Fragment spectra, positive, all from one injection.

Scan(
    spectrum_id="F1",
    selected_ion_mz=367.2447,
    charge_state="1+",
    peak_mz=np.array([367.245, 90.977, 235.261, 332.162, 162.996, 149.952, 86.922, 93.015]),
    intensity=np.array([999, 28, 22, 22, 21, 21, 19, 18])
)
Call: No confident match or formula. RT 10.1 min.

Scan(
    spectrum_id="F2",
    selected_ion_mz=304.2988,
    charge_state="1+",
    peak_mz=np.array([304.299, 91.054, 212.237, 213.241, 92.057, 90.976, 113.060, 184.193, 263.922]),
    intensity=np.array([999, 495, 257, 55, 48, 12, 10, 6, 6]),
    annotation=["precursor", "C7H7+", "C14H30N+ (loss of C7H8)", "", "", "", "", "", ""]
)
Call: Benzododecinium, CCCCCCCCCCCC[N+](C)(C)Cc1ccccc1 or a close isomer (C21H38N, [M]+). RT 10.1 min.
Ranked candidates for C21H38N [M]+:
0.92 Benzododecinium, CCCCCCCCCCCC[N+](C)(C)Cc1ccccc1
0.08 something else

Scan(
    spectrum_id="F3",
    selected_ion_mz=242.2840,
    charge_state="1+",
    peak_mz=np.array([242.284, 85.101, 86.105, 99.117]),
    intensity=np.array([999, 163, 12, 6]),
    annotation=["precursor", "C6H13+", "", ""]
)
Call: Ion formula C16H36N+; adduct and structure open. RT 10.2 min.

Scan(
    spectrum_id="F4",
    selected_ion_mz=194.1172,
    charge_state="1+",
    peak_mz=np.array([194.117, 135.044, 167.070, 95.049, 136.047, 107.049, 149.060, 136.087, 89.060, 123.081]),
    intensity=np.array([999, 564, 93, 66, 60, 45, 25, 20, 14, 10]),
    annotation=["precursor", "C8H7O2+ (loss of C3H9N)", "", "C6H7O+ (loss of C5H9NO)", "", "C7H7O+ (loss of C4H9NO)", "C9H9O2+ (loss of C2H7N)", "", "", ""]
)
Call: Ion formula C11H16NO2+; adduct and structure open. RT 10.2 min.

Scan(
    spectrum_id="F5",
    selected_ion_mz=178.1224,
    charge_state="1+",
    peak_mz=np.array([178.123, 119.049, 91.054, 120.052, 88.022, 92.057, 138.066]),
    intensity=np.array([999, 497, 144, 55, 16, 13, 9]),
    annotation=["precursor", "C8H7O+ (loss of C3H9N)", "C7H7+ (loss of C4H9NO)", "", "", "", ""]
)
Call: Ion formula C11H16NO+; adduct and structure open. RT 10.2 min.

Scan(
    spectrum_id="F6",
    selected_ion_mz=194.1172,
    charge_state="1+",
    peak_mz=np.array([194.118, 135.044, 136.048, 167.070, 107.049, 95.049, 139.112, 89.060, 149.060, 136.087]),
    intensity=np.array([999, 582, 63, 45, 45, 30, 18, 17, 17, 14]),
    annotation=["precursor", "C8H7O2+ (loss of C3H9N)", "", "", "C7H7O+ (loss of C4H9NO)", "C6H7O+ (loss of C5H9NO)", "", "", "", ""]
)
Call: Ion formula C11H16NO2+; adduct and structure open. RT 10.3 min.

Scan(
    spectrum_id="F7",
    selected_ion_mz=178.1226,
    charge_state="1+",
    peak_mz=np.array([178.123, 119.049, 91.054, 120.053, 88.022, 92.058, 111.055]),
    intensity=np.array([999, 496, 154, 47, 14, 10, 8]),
    annotation=["precursor", "C8H7O+ (loss of C3H9N)", "C7H7+ (loss of C4H9NO)", "", "", "", ""]
)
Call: Ion formula C11H16NO+; adduct and structure open. RT 10.3 min.

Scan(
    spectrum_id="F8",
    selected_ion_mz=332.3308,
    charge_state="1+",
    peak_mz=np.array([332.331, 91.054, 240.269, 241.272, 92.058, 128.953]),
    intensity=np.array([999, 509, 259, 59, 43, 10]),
    annotation=["precursor", "C7H7+", "C16H34N+ (loss of C7H8)", "", "", ""]
)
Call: Benzyl-dimethyl-tetradecylammonium, CCCCCCCCCCCCCC[N+](C)(C)Cc1ccccc1 or a close isomer (C23H42N, [M]+). RT 10.3 min.
Ranked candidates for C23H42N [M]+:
0.96 Benzyl-dimethyl-tetradecylammonium, CCCCCCCCCCCCCC[N+](C)(C)Cc1ccccc1
0.04 something else

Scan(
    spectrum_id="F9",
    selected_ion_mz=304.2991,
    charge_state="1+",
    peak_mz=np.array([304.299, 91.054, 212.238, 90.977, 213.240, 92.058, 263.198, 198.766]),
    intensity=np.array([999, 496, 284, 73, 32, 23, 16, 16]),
    annotation=["precursor", "C7H7+", "C14H30N+ (loss of C7H8)", "", "", "", "", ""]
)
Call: Benzododecinium, CCCCCCCCCCCC[N+](C)(C)Cc1ccccc1 or a close isomer (C21H38N, [M]+). Likely class: Benzene and substituted derivatives. RT 10.3 min.
Ranked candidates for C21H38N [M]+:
0.92 Benzododecinium, CCCCCCCCCCCC[N+](C)(C)Cc1ccccc1
0.08 something else

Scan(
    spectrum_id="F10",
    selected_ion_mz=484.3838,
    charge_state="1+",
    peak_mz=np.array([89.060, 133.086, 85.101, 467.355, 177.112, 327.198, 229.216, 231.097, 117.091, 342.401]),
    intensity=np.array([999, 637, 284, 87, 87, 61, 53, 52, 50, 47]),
    annotation=["C4H9O2+", "C6H13O3+", "C6H13+", "", "C8H17O4+", "", "C14H29O2+", "", "C6H13O2+", ""]
)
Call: Likely formula C24H50O8 ([M+NH4]+, ion C24H54NO8+). RT 10.3 min.
Ranked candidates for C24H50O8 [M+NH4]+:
0.49 CCCCCCCCCCOCCOCCOCCOCCOCCOCCOCCO
0.04 CC(C)CCCCCCCOCCOCCOCCOCCOCCOCCOCCO
0.47 something else

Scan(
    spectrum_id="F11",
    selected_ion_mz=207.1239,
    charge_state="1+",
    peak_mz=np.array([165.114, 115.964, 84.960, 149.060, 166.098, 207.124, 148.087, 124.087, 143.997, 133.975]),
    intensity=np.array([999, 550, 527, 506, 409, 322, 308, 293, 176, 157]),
    annotation=["C8H13N4+ (loss of C2H2O)", "", "", "", "C8H12N3O+ (loss of C2H3N)", "precursor", "C8H10N3+ (loss of C2H5NO)", "C6H10N3+ (loss of C4H5NO)", "", ""]
)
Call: Ion formula C10H15N4O+; adduct and structure open. RT 10.3 min.

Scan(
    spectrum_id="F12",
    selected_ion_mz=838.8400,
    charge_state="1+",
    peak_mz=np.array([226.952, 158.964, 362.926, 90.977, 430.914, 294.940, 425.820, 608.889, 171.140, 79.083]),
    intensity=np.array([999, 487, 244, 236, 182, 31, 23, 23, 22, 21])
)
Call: No annotation. RT 10.3 min.

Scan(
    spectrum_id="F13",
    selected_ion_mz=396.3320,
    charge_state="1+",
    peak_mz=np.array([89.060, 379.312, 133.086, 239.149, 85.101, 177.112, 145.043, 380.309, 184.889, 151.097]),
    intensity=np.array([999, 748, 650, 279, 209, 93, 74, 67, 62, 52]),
    annotation=["C4H9O2+", "", "C6H13O3+", "C10H23O6+", "C6H13+", "C8H17O4+", "", "", "", "C6H15O4+"]
)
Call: Likely formula C20H42O6 ([M+NH4]+, ion C20H46NO6+). RT 10.3 min.
Ranked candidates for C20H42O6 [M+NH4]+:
0.45 2-[2-[2-[2-(2-decoxyethoxy)ethoxy]ethoxy]ethoxy]ethanol, CCCCCCCCCCOCCOCCOCCOCCOCCO
0.07 CCCCCCC(C)CCOCCOCCOCCOCCOCCO
0.06 CCC(C)CCCCCCOCCOCCOCCOCCOCCO
0.05 CC(C)CCCC(C)CCOCCOCCOCCOCCOCCO
0.03 CC(C)CCCCCCCOCCOCCOCCOCCOCCO
0.34 something else

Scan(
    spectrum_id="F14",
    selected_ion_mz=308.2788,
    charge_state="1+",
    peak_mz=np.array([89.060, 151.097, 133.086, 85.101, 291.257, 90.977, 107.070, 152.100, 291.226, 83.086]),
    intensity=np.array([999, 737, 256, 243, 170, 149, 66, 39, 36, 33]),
    annotation=["", "C6H15O4+", "", "C6H13+", "", "", "C4H11O3+", "", "", ""]
)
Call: Likely formula C16H34O4 ([M+NH4]+, ion C16H38NO4+). Likely class: Organooxygen compounds. RT 10.4 min.
Ranked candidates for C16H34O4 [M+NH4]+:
0.49 2-[2-(2-decoxyethoxy)ethoxy]ethanol, CCCCCCCCCCOCCOCCOCCO
0.14 2-[2-[2-(8-methylnonoxy)ethoxy]ethoxy]ethanol, CC(C)CCCCCCCOCCOCCOCCO
0.06 2-[2-[2-(3-methylnonoxy)ethoxy]ethoxy]ethanol, CCCCCCC(C)CCOCCOCCOCCO
0.04 2-[2-[2-(7-methylnonoxy)ethoxy]ethoxy]ethanol, CCC(C)CCCCCCOCCOCCOCCO
0.27 something else

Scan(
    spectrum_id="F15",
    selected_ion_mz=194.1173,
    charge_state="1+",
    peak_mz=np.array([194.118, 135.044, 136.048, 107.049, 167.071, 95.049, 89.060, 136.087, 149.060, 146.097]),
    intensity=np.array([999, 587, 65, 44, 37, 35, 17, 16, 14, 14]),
    annotation=["precursor", "C8H7O2+ (loss of C3H9N)", "", "C7H7O+ (loss of C4H9NO)", "", "C6H7O+ (loss of C5H9NO)", "", "", "", ""]
)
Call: Ion formula C11H16NO2+; adduct and structure open. RT 10.4 min.

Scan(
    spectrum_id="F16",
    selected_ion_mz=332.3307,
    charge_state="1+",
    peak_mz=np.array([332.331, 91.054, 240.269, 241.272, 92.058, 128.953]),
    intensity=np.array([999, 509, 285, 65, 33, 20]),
    annotation=["precursor", "C7H7+", "C16H34N+ (loss of C7H8)", "", "", ""]
)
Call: Benzyl-dimethyl-tetradecylammonium, CCCCCCCCCCCCCC[N+](C)(C)Cc1ccccc1 or a close isomer (C23H42N, [M]+). Likely class: Benzene and substituted derivatives. RT 10.4 min.
Ranked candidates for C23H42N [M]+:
0.93 Benzyl-dimethyl-tetradecylammonium, CCCCCCCCCCCCCC[N+](C)(C)Cc1ccccc1
0.07 something else

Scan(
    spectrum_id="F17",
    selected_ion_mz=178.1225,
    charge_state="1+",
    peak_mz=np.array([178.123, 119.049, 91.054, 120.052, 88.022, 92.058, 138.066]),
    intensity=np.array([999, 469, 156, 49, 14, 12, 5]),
    annotation=["precursor", "C8H7O+ (loss of C3H9N)", "C7H7+ (loss of C4H9NO)", "", "", "", ""]
)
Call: Ion formula C11H16NO+; adduct and structure open. RT 10.4 min.

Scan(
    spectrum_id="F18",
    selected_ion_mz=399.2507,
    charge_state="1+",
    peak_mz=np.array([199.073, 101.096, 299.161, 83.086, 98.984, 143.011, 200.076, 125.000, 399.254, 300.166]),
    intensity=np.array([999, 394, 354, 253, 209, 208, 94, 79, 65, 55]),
    annotation=["C6H16O5P+", "C6H13O+", "C12H28O6P+", "C6H11+", "H4O4P+", "C2H8O5P+", "", "C2H6O4P+", "precursor", ""]
)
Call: Formula C18H39O7P, ion [M+H]+. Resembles Tri(butoxyethyl)phosphate (CCCCOCCOP(=O)(OCCOCCCC)OCCOCCCC) but not peak for peak; possibly an isomer. RT 10.4 min.

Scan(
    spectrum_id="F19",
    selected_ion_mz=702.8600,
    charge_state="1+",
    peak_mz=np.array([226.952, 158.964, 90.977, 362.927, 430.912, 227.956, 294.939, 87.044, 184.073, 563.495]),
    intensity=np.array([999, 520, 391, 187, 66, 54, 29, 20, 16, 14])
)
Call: Unknown. RT 10.4 min.

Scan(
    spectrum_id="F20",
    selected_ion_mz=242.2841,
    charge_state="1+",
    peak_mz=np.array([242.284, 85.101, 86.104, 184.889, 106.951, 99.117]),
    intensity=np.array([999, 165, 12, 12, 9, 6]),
    annotation=["precursor", "C6H13+", "", "", "", ""]
)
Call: Ion formula C16H36N+; adduct and structure open. Likely class: Organonitrogen compounds. RT 10.4 min.

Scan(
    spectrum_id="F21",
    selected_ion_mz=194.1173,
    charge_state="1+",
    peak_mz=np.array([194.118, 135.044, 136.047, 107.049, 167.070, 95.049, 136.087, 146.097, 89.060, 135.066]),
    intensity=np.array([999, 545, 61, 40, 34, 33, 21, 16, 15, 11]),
    annotation=["precursor", "C8H7O2+ (loss of C3H9N)", "", "C7H7O+ (loss of C4H9NO)", "", "C6H7O+ (loss of C5H9NO)", "", "", "", ""]
)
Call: Ion formula C11H16NO2+; adduct and structure open. RT 10.5 min.

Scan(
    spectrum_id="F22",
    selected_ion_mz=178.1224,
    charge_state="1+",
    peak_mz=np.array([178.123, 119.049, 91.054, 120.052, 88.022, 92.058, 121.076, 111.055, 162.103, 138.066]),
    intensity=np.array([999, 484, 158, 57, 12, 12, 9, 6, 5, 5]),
    annotation=["precursor", "C8H7O+ (loss of C3H9N)", "C7H7+ (loss of C4H9NO)", "", "", "", "", "", "", ""]
)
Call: Ion formula C11H16NO+; adduct and structure open. RT 10.5 min.

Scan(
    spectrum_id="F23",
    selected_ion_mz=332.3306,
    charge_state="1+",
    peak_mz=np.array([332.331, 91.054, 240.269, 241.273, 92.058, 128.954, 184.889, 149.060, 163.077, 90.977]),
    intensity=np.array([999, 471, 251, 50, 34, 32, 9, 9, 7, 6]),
    annotation=["precursor", "C7H7+", "C16H34N+ (loss of C7H8)", "", "", "", "", "", "", ""]
)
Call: Benzyl-dimethyl-tetradecylammonium, CCCCCCCCCCCCCC[N+](C)(C)Cc1ccccc1 or a close isomer (C23H42N, [M]+). Likely class: Benzene and substituted derivatives. RT 10.5 min.
Ranked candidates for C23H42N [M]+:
0.92 Benzyl-dimethyl-tetradecylammonium, CCCCCCCCCCCCCC[N+](C)(C)Cc1ccccc1
0.08 something else

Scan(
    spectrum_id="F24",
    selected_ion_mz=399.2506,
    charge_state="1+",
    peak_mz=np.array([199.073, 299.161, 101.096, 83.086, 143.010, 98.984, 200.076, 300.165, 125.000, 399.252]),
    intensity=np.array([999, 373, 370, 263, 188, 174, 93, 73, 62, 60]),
    annotation=["C6H16O5P+", "C12H28O6P+ (*OP(=O)(OCCOCCCC)OCCOCCCC)", "C6H13O+ (*CCOCCCC)", "C6H11+", "C2H8O5P+", "H4O4P+", "", "", "C2H6O4P+", "precursor"]
)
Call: [M+H]+ of Tri(butoxyethyl)phosphate (C18H39O7P); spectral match. O(CCCC)CCOP(=O)(OCCOCCCC)OCCOCCCC. RT 10.5 min.

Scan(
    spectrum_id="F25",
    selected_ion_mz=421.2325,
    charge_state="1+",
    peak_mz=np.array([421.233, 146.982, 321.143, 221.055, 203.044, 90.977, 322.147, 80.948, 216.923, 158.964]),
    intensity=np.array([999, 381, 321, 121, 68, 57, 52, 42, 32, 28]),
    annotation=["precursor", "C2H5NaO4P+", "C12H27NaO6P+", "C6H15NaO5P+", "C6H13NaO4P+", "", "", "", "", ""]
)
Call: Likely formula C18H39O7P ([M+Na]+, ion C18H39NaO7P+). RT 10.5 min.
Ranked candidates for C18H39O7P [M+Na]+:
0.17 Tri(butoxyethyl)phosphate, CCCCOCCOP(=O)(OCCOCCCC)OCCOCCCC
0.83 something else

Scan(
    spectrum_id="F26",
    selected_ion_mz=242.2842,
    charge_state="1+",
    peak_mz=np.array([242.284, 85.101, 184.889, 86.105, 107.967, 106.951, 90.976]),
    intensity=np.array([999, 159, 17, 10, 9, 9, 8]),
    annotation=["precursor", "C6H13+", "", "", "", "", ""]
)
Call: Ion formula C16H36N+; adduct and structure open. RT 10.5 min.

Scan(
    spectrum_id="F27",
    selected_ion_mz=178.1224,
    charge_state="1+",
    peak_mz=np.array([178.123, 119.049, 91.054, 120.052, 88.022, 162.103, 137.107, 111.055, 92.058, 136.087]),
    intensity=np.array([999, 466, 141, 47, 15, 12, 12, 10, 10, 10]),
    annotation=["precursor", "C8H7O+ (loss of C3H9N)", "C7H7+ (loss of C4H9NO)", "", "", "", "", "", "", ""]
)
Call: Ion formula C11H16NO+; adduct and structure open. RT 10.6 min.

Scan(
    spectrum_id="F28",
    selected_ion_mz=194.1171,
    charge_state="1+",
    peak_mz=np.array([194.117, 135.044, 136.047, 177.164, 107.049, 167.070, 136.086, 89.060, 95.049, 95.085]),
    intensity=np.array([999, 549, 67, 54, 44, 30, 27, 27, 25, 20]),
    annotation=["precursor", "C8H7O2+ (loss of C3H9N)", "", "", "C7H7O+ (loss of C4H9NO)", "", "", "", "C6H7O+ (loss of C5H9NO)", ""]
)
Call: Ion formula C11H16NO2+; adduct and structure open. RT 10.6 min.
Ranked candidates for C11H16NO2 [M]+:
0.09 (4-carboxyphenyl)methyl-trimethylazanium, C[N+](C)(C)Cc1ccc(C(=O)O)cc1
0.05 C[N+](C)(C)CC(=O)c1ccc(O)cc1 (in silico)
0.86 something else

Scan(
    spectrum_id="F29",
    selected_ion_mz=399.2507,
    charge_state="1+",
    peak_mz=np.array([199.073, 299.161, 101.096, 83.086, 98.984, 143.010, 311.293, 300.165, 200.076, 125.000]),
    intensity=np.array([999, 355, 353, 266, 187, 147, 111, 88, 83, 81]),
    annotation=["C6H16O5P+", "C12H28O6P+", "C6H13O+", "C6H11+", "H4O4P+", "C2H8O5P+", "", "", "", "C2H6O4P+"]
)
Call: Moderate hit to Tri(butoxyethyl)phosphate, CCCCOCCOP(=O)(OCCOCCCC)OCCOCCCC; C18H39O7P as [M+H]+. The formula is firmer than the structure. RT 10.6 min.

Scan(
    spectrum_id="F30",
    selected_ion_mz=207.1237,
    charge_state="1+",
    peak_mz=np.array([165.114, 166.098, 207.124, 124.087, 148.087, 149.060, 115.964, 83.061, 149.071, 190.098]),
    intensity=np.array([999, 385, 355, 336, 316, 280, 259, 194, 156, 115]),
    annotation=["C8H13N4+ (loss of C2H2O)", "C8H12N3O+ (loss of C2H3N)", "precursor", "C6H10N3+ (loss of C4H5NO)", "C8H10N3+ (loss of C2H5NO)", "", "", "C4H7N2+", "C8H9N2O+ (loss of C2H6N2)", "C10H12N3O+ (loss of NH3)"]
)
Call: Ion formula C10H15N4O+; adduct and structure open. RT 10.6 min.

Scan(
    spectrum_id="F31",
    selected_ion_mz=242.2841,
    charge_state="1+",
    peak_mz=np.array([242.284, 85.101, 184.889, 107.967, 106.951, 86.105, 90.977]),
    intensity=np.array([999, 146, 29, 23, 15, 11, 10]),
    annotation=["precursor", "C6H13+", "", "", "", "", ""]
)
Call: Ion formula C16H36N+; adduct and structure open. RT 10.6 min.

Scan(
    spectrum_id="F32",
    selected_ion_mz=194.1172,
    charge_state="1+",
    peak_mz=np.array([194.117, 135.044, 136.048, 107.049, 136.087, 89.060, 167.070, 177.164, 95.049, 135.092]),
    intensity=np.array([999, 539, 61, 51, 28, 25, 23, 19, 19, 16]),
    annotation=["precursor", "C8H7O2+ (loss of C3H9N)", "", "C7H7O+ (loss of C4H9NO)", "", "", "", "", "", ""]
)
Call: Ion formula C11H16NO2+; adduct and structure open. RT 10.7 min.

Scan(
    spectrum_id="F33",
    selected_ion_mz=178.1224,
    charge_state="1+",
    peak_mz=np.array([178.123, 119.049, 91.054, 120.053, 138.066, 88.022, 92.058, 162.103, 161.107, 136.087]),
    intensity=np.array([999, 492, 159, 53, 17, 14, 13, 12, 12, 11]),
    annotation=["precursor", "C8H7O+ (loss of C3H9N)", "C7H7+ (loss of C4H9NO)", "", "", "", "", "", "", ""]
)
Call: Ion formula C11H16NO+; adduct and structure open. RT 10.7 min.

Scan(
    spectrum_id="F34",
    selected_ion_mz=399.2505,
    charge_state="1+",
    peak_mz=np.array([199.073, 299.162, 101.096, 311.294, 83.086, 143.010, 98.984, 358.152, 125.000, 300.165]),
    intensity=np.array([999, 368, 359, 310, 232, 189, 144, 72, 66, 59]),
    annotation=["C6H16O5P+", "C12H28O6P+", "C6H13O+", "", "C6H11+", "C2H8O5P+", "H4O4P+", "", "C2H6O4P+", ""]
)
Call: C18H39O7P, [M+H]+: Tri(butoxyethyl)phosphate or an isomer (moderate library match). CCCCOCCOP(=O)(OCCOCCCC)OCCOCCCC. RT 10.7 min.

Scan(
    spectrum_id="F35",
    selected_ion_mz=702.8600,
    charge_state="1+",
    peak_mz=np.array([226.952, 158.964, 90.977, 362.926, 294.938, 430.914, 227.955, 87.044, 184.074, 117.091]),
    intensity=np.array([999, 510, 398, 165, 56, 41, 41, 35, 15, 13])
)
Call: No annotation. RT 10.7 min.

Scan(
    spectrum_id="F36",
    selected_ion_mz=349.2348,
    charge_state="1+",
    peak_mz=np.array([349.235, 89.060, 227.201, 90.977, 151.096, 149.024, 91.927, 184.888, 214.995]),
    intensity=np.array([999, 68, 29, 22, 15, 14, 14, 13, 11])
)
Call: No annotation. RT 10.7 min.

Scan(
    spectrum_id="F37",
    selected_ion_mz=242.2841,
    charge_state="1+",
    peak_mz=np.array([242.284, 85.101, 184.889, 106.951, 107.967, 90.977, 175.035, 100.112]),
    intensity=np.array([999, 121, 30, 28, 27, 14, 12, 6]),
    annotation=["precursor", "C6H13+", "", "", "", "", "", "C6H14N+"]
)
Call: Ion formula C16H36N+; adduct and structure open. RT 10.7 min.

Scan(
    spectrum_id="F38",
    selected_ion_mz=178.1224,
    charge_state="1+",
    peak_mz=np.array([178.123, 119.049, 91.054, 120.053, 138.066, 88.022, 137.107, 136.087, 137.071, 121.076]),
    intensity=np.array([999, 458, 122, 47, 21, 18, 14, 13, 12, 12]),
    annotation=["precursor", "C8H7O+ (loss of C3H9N)", "C7H7+ (loss of C4H9NO)", "", "", "", "", "", "", ""]
)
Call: Ion formula C11H16NO+; adduct and structure open. RT 10.8 min.

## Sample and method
Acquired on: Q Exactive
Run details: run type: blank; method: positive mode
Dataset: Marine DOM Hawaii K-Bay Survey
Accession: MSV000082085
